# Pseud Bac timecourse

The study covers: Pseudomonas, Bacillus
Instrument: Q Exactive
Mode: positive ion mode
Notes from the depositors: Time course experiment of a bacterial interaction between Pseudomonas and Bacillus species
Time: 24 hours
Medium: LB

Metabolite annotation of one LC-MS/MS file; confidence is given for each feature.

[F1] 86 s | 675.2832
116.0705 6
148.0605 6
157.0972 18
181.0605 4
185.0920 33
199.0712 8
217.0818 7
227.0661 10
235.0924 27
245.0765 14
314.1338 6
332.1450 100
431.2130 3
Ion C27H43N6O14+, likely [M+H]+ of C27H42N6O14; structure open. Class: Polypeptides. Estimated probability 0.97.
Peak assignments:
116.0705 C5H10NO2+
148.0605 C5H10NO4+
157.0972 C7H13N2O2+
181.0605 C8H9N2O3+
185.0920 C8H13N2O3+
199.0712 C8H11N2O4+
217.0818 C8H13N2O5+
227.0661 C9H11N2O5+
235.0924 C8H15N2O6+
245.0765 C9H13N2O6+
314.1338 C13H20N3O6+
332.1450 C13H22N3O7+

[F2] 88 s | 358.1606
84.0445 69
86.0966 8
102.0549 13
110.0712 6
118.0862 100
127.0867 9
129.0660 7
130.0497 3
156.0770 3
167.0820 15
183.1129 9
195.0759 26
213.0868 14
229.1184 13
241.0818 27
Tentative composition C15H24N3O7+. Estimated probability 0.83.
Peak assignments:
84.0445 C4H6NO+
86.0966 C5H12N+
102.0549 C4H8NO2+
110.0712 C5H8N3+
118.0862 C5H12NO2+
127.0867 C6H11N2O+
129.0660 C5H9N2O2+
167.0820 C8H11N2O2+
183.1129 C9H15N2O2+
195.0759 C9H11N2O3+
213.0868 C9H13N2O4+
229.1184 C10H17N2O4+
241.0818 C10H13N2O5+

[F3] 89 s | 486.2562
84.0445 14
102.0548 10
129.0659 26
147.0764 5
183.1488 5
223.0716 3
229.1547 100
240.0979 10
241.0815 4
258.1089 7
Composition C21H36N5O8+; not identified further. Estimated probability 0.97.
Peak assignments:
84.0445 C4H6NO+
102.0548 C4H8NO2+
129.0659 C5H9N2O2+
147.0764 C5H11N2O3+
183.1488 C10H19N2O+
229.1547 C11H21N2O3+
240.0979 C10H14N3O4+
241.0815 C10H13N2O5+
258.1089 C10H16N3O5+
